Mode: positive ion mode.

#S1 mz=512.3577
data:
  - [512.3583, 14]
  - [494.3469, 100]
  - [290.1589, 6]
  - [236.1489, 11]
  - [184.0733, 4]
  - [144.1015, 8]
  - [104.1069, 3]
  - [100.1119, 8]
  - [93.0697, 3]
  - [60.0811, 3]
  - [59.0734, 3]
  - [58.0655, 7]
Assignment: Ion C28H50NO7+, likely [M+H]+ of C28H49NO7; structure open. Observed at 5.2 min.

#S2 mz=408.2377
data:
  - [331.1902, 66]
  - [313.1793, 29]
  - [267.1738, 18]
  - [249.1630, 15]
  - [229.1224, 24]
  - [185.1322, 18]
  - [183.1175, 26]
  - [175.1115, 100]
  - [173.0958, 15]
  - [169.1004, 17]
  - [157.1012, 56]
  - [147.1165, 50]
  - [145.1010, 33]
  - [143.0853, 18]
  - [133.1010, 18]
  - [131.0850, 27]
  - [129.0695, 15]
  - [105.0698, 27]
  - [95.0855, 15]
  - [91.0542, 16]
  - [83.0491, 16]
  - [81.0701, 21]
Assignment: Ion C22H34NO6+, likely [M+NH4]+ of C22H30O6; structure open. Observed at 5.2 min.

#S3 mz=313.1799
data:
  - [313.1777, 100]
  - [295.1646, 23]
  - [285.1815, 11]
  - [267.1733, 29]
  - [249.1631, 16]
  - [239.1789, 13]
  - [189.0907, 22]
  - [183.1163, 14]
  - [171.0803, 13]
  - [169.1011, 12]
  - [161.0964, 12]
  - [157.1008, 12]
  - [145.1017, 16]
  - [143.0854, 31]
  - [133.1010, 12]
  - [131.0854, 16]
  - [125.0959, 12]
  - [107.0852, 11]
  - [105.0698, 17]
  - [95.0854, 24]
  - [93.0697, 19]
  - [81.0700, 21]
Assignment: Composition C20H25O3+; not identified further. Observed at 5.2 min.

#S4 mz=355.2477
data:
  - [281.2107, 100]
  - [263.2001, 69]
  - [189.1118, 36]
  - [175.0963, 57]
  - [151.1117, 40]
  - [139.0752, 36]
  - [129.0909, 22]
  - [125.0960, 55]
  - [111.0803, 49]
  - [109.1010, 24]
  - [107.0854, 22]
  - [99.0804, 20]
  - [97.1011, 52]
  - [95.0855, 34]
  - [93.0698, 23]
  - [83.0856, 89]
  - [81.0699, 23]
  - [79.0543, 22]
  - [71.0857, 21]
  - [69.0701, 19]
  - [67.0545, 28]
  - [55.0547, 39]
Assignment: Composition C20H35O5+; not identified further. This ion alone may not settle the call. Observed at 5.3 min.

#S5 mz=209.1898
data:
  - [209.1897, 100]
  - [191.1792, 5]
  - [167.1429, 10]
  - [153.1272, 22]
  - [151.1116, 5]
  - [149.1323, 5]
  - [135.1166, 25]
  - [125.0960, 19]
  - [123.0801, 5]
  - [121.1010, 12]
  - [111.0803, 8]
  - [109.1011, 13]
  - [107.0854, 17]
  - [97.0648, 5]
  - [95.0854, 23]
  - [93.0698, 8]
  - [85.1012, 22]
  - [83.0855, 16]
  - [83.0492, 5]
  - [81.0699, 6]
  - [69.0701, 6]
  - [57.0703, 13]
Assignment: Composition C14H25O+; not identified further. Observed at 5.3 min.
Chance of each structure for C14H26O2 [M+H-H2O]+: 2,4,7,9-Tetramethyl-5-decyne-4,7-diol, CC(C)CC(C)(O)C#CC(C)(O)CC(C)C: 30%; none of these: 70%

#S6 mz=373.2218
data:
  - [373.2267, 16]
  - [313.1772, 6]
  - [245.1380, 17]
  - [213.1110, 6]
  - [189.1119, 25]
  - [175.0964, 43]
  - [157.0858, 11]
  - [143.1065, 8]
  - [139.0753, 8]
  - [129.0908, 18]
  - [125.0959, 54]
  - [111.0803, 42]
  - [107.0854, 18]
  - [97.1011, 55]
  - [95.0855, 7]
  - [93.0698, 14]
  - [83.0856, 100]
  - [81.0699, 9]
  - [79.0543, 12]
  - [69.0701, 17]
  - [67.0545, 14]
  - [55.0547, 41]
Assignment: Best ion formula, uncertain: C19H33O7+. Observed at 5.3 min.

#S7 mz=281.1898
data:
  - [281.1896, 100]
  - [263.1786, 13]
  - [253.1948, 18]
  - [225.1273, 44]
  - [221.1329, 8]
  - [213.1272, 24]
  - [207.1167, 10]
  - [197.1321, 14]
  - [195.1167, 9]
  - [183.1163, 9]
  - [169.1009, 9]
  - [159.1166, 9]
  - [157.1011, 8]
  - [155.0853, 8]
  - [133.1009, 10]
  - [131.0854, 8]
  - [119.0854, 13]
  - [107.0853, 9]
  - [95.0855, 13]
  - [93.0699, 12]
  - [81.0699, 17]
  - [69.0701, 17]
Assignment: Composition C20H25O+; not identified further. Observed at 5.3 min.

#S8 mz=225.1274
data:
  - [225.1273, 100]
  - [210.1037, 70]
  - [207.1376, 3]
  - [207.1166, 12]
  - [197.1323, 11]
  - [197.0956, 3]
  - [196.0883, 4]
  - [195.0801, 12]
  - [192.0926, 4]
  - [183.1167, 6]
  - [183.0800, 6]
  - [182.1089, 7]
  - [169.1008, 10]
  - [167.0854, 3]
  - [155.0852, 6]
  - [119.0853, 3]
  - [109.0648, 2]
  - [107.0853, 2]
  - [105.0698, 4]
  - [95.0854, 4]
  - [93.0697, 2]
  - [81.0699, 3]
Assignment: Composition C16H17O+; not identified further. Observed at 5.4 min.

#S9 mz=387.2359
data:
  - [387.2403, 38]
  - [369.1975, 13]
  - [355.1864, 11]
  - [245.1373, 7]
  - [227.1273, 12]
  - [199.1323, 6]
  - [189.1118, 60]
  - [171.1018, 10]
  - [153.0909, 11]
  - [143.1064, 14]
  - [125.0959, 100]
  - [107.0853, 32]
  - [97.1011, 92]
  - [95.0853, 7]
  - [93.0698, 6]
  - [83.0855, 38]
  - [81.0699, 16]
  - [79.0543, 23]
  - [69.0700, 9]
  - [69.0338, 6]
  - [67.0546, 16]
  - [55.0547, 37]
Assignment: Composition C20H35O7+; not identified further. Observed at 5.4 min.

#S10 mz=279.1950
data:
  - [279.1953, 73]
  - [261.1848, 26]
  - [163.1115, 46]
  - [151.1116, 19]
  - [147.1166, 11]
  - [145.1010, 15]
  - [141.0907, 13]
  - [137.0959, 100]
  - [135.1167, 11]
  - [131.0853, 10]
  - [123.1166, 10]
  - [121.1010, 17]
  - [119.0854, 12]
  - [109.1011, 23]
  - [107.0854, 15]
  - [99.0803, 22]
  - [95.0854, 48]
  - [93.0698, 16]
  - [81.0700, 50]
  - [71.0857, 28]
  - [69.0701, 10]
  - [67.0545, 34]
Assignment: Composition C17H27O3+; not identified further. Observed at 5.4 min.

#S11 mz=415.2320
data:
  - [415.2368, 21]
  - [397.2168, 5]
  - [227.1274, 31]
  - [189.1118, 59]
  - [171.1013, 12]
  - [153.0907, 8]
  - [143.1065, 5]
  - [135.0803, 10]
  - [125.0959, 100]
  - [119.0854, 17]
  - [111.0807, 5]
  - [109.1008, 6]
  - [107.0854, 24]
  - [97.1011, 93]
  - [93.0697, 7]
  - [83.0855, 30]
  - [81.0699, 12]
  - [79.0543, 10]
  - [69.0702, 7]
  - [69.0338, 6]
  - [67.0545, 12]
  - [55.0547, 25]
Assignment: Composition C21H35O8+; not identified further. Observed at 5.4 min.

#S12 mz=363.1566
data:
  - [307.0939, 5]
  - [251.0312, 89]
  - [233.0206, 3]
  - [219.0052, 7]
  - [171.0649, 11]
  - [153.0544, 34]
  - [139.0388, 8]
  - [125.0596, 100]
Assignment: Composition C21H24NaO4+; not identified further. This ion alone may not settle the call. Observed at 5.5 min.

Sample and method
Source given for the study: environmental samples
Mass spectrometer: Q Exactive
Sample: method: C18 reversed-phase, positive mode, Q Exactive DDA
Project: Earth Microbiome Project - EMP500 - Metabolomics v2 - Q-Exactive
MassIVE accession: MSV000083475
